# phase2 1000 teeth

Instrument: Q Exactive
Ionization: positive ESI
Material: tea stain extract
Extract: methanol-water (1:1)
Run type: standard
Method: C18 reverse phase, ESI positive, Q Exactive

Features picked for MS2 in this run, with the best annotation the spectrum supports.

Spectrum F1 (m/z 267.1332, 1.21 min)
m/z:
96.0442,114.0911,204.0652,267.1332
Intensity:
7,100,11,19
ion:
C5H6NO+,C6H12NO+,C11H10NO3+ (C2H9NO lost),precursor
Call: C13H19N2O4+; most likely C13H18N2O4 as [M+H]+. No structure assigned.

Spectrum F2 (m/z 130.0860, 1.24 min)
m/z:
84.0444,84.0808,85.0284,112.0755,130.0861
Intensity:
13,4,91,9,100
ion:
C4H6NO+ (C2H6O lost),C5H10N+ (CH2O2 lost),C4H5O2+ (C2H7N lost),C6H10NO+ (H2O lost),precursor
Call: C6H12NO2+; most likely C6H11NO2 as [M+H]+. No structure assigned.

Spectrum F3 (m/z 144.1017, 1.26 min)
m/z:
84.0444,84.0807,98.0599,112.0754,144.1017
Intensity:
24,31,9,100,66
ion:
C4H6NO+ (C3H8O lost),C5H10N+ (C2H4O2 lost),C5H8NO+ (C2H6O lost),C6H10NO+ (CH4O lost),precursor
Call: Composition C7H14NO2+; not identified further.

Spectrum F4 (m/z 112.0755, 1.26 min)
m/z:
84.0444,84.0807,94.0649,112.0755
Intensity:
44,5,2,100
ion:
C4H6NO+ (C2H4 lost),C5H10N+ (CO lost),C6H8N+ (H2O lost),precursor
Call: Composition C6H10NO+; not identified further.

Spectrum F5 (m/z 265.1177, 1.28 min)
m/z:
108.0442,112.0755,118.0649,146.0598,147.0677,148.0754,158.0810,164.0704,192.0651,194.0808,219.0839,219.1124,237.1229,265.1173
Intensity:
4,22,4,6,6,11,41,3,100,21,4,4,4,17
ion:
-,C6H10NO+,-,C9H8NO+,-,C9H10NO+,C7H12NO3+,-,C10H10NO3+ (C3H7NO lost),C10H12NO3+ (C3H5NO lost),-,C12H15N2O2+ (CH2O2 lost),-,precursor
Call: Composition C13H17N2O4+; not identified further.

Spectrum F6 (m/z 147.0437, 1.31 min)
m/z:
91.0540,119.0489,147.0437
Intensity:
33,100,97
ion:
C7H7+ (C2O2 lost),C8H7O+ (CO lost),precursor
Call: Composition C9H7O2+; not identified further.

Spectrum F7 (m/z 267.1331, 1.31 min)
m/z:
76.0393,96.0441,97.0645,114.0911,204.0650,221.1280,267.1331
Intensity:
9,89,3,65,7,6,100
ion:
C2H6NO2+,C5H6NO+,-,C6H12NO+,C11H10NO3+ (C2H9NO lost),C12H17N2O2+ (CH2O2 lost),precursor
Call: C13H19N2O4+; most likely C13H18N2O4 as [M+H]+. No structure assigned.
Chance of each structure for C13H18N2O4 [M+H]+: 6-[(2-pyridin-3-yloxyacetyl)amino]hexanoic acid, O=C(O)CCCCCNC(=O)COc1cccnc1 22%; 4-methyl-2-[(2-pyridin-3-yloxyacetyl)amino]pentanoic acid, CC(C)CC(NC(=O)COc1cccnc1)C(=O)O 4%; something else 74%

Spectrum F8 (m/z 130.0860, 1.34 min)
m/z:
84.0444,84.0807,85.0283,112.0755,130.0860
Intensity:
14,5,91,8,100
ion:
C4H6NO+ (C2H6O lost),C5H10N+ (CH2O2 lost),C4H5O2+ (C2H7N lost),C6H10NO+ (H2O lost),precursor
Call: C6H12NO2+; most likely C6H11NO2 as [M+H]+. No structure assigned.

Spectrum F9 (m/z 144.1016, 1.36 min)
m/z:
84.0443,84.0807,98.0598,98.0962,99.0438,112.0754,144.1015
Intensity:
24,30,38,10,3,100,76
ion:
C4H6NO+ (C3H8O lost),C5H10N+ (C2H4O2 lost),C5H8NO+ (C2H6O lost),C6H12N+ (CH2O2 lost),-,C6H10NO+ (CH4O lost),precursor
Call: Composition C7H14NO2+; not identified further.

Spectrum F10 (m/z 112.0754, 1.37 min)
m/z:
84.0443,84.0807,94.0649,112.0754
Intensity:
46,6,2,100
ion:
C4H6NO+ (C2H4 lost),C5H10N+ (CO lost),-,precursor
Call: Composition C6H10NO+; not identified further.

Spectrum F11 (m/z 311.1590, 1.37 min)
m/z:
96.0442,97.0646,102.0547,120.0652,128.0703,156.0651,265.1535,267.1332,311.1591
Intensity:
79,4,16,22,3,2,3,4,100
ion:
C5H6NO+,C6H9O+,C4H8NO2+,C4H10NO3+,C6H10NO2+,-,-,C13H19N2O4+ (C2H4O lost),precursor
Call: Formula C15H22N2O5 ([M+H]+), rings plus double bonds: 6. No structure assigned.

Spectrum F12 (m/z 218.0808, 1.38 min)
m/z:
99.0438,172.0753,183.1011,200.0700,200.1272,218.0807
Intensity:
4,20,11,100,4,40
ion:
C5H7O2+,C11H10NO+ (CH2O2 lost),-,C12H10NO2+ (H2O lost),-,precursor
Call: C12H12NO3+; most likely C12H11NO3 as [M+H]+. No structure assigned.

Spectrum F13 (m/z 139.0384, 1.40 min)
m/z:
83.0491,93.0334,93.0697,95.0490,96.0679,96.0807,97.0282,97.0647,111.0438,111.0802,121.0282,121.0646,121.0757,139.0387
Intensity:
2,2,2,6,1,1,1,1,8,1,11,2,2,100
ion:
C5H7O+ (C2O2 lost),C6H5O+ (CH2O2 lost),-,C6H7O+ (CO2 lost),-,-,C5H5O2+ (C2H2O lost),-,C6H7O2+ (CO lost),-,C7H5O2+ (H2O lost),-,-,precursor
Call: Composition C7H7O3+; not identified further.

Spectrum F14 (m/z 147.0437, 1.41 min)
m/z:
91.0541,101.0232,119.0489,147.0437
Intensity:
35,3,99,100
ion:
C7H7+ (C2O2 lost),-,C8H7O+ (CO lost),precursor
Call: Composition C9H7O2+; not identified further.

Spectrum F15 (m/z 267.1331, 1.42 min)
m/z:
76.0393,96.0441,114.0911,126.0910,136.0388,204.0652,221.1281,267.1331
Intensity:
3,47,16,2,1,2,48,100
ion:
C2H6NO2+,C5H6NO+,C6H12NO+,-,-,-,C12H17N2O2+ (CH2O2 lost),precursor
Call: C13H19N2O4+; most likely C13H18N2O4 as [M+H]+. No structure assigned.
Chance of each structure for C13H18N2O4 [M+H]+: 4-methyl-2-[(2-pyridin-3-yloxyacetyl)amino]pentanoic acid, CC(C)CC(NC(=O)COc1cccnc1)C(=O)O 24%; something else 76%

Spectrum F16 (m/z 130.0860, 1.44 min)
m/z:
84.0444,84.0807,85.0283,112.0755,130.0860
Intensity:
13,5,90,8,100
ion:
C4H6NO+ (C2H6O lost),C5H10N+ (CH2O2 lost),C4H5O2+ (C2H7N lost),C6H10NO+ (H2O lost),precursor
Call: C6H12NO2+; most likely C6H11NO2 as [M+H]+. No structure assigned.

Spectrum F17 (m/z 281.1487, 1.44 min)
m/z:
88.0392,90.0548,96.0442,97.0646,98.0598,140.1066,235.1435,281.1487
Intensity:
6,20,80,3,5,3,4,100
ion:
C3H6NO2+,C3H8NO2+,C5H6NO+,-,C5H8NO+,C8H14NO+,C13H19N2O2+ (CH2O2 lost),precursor
Call: Tentative composition C14H21N2O4+.

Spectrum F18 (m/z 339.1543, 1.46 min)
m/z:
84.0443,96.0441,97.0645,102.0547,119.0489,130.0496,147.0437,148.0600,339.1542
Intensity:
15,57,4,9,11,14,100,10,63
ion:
C4H6NO+,C5H6NO+,-,C4H8NO2+,C8H7O+,C5H8NO3+,C9H7O2+,C5H10NO4+,precursor
Call: Composition C16H23N2O6+; not identified further.

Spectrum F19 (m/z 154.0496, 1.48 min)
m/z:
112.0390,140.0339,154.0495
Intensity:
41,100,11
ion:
C5H6NO2+ (C2H2O lost),C6H6NO3+ (CH2 lost),precursor
Call: C7H8NO3+; most likely C7H7NO3 as [M+H]+. No structure assigned. Class: Pyridines and derivatives.
Chance of each structure for C7H7NO3 [M+H]+: methyl 3-hydroxypyridine-2-carboxylate, COC(=O)c1ncccc1O 9%; methyl 5-hydroxypyridine-2-carboxylate, COC(=O)c1ccc(O)cn1 3%; something else 88%

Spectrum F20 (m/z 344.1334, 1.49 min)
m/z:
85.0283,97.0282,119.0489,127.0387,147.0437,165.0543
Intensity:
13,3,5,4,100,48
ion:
C4H5O2+,-,C8H7O+,-,C9H7O2+,C9H9O3+
Call: C15H22NO8+; most likely C15H18O8 as [M+NH4]+. No structure assigned. Class: Organooxygen compounds.
Chance of each structure for C15H18O8 [M+NH4]+: O=C(O)C=Cc1ccc(OC2OC(CO)C(O)C(O)C2O)cc1 30%; Coumaroyl Hexoside, O=C(C=Cc1ccc(O)cc1)OC1OC(CO)C(O)C(O)C1O 8%; O=C(O)C=Cc1ccccc1OC1OC(CO)C(O)C(O)C1O 5%; something else 57%

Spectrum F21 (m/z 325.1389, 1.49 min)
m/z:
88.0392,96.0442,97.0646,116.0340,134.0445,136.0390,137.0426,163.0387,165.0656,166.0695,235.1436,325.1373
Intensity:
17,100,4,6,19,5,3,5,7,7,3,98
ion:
C3H6NO2+,C5H6NO+,-,C4H6NO3+,C4H8NO4+,C7H6NO2+,-,C9H7O3+,C8H9N2O2+,-,-,precursor
Call: Composition C15H21N2O6+; not identified further.

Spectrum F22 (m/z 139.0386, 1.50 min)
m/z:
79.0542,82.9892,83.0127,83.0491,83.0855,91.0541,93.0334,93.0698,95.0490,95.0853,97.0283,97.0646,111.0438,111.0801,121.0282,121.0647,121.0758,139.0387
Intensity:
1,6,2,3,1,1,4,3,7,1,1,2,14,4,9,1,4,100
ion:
-,-,C4H3O2+ (C3H4O lost),C5H7O+ (C2O2 lost),-,-,C6H5O+ (CH2O2 lost),-,C6H7O+ (CO2 lost),-,C5H5O2+ (C2H2O lost),-,C6H7O2+ (CO lost),-,C7H5O2+ (H2O lost),-,-,precursor
Call: Composition C7H7O3+; not identified further.

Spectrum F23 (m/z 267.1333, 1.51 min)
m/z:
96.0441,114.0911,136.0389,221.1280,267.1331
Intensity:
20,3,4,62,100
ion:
C5H6NO+,C6H12NO+,C7H6NO2+,C12H17N2O2+ (CH2O2 lost),precursor
Call: C13H19N2O4+; most likely C13H18N2O4 as [M+H]+. No structure assigned.
Chance of each structure for C13H18N2O4 [M+H]+: 4-methyl-2-[(2-pyridin-3-yloxyacetyl)amino]pentanoic acid, CC(C)CC(NC(=O)COc1cccnc1)C(=O)O 24%; something else 76%

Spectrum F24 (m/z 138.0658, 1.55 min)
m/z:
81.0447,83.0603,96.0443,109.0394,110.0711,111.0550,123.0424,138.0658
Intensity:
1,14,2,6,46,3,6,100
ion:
-,C4H7N2+ (C2HNO lost),-,C5H5N2O+ (CH3N lost),C5H8N3+ (CO lost),C5H7N2O+ (HCN lost),C5H5N3O+•,precursor
Call: Composition C6H8N3O+; not identified further.

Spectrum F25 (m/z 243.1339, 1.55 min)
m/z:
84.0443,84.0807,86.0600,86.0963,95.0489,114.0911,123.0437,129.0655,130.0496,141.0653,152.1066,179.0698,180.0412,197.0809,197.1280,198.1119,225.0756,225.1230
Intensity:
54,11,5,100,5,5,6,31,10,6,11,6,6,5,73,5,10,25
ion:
C4H6NO+,C5H10N+,C4H8NO+,C5H12N+,C6H7O+,C6H12NO+,C7H7O2+,C5H9N2O2+,C5H8NO3+,C6H9N2O2+,C9H14NO+ (C2H5NO3 lost),C10H11O3+ (CH8N2O lost),-,C10H13O4+ (CH6N2 lost),C10H17N2O2+ (CH2O2 lost),C10H16NO3+ (CH3NO lost),-,C11H17N2O3+ (H2O lost)
Call: C11H19N2O4+; most likely C11H18N2O4 as [M+H]+. No structure assigned.
Chance of each structure for C11H18N2O4 [M+H]+: 3-(5-butan-2-yl-3,6-dioxopiperazin-2-yl)propanoic acid, CCC(C)C1NC(=O)C(CCC(=O)O)NC1=O 7%; PyroglutamylIsoleucine, CCC(C)C(NC(=O)C1CCC(=O)N1)C(=O)O 6%; Pyroglutamylleucine, CC(C)CC(NC(=O)C1CCC(=O)N1)C(=O)O 5%; something else 82%

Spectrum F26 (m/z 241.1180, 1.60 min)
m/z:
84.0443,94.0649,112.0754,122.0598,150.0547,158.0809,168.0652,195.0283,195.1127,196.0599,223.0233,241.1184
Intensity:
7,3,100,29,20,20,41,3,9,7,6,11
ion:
C4H6NO+,-,C6H10NO+,C7H8NO+,C8H8NO2+ (C3H9NO2 lost),C7H12NO3+ (C4H5NO lost),C8H10NO3+ (C3H7NO lost),-,C10H15N2O2+ (CH2O2 lost),C9H10NO4+ (C2H7N lost),-,precursor
Call: Composition C11H17N2O4+; not identified further.

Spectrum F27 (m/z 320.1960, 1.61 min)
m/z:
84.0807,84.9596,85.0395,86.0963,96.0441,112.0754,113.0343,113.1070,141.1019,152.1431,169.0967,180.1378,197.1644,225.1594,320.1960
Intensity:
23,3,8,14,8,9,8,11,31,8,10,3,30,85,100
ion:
C5H10N+,-,C3H5N2O+,C5H12N+,C5H6NO+,C6H10NO+,C4H5N2O2+,C6H13N2+,C7H13N2O+,C10H18N+,C8H13N2O2+,-,C11H21N2O+,C12H21N2O2+ (C5H5NO lost),precursor
Call: Composition C17H26N3O3+; not identified further.

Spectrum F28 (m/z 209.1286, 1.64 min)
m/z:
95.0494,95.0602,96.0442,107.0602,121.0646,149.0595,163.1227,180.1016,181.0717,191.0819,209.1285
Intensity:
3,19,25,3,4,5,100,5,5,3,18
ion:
-,C5H7N2+,C5H6NO+,-,C8H9O+ (C3H8N2O lost),C9H9O2+ (C2H8N2 lost),C10H15N2+ (CH2O2 lost),C10H14NO2+ (CH3N lost),-,-,precursor
Call: Composition C11H17N2O2+; not identified further.

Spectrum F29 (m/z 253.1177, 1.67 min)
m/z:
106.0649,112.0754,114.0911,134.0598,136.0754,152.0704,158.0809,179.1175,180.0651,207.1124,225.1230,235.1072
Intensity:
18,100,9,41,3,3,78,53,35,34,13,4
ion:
C7H8N+,C6H10NO+,C6H12NO+,C8H8NO+,-,-,C7H12NO3+ (C5H5NO lost),C10H15N2O+ (C2H2O3 lost),C9H10NO3+ (C3H7NO lost),C11H15N2O2+ (CH2O2 lost),C11H17N2O3+ (CO lost),-
Call: C12H17N2O4+; most likely C12H16N2O4 as [M+H]+. No structure assigned.
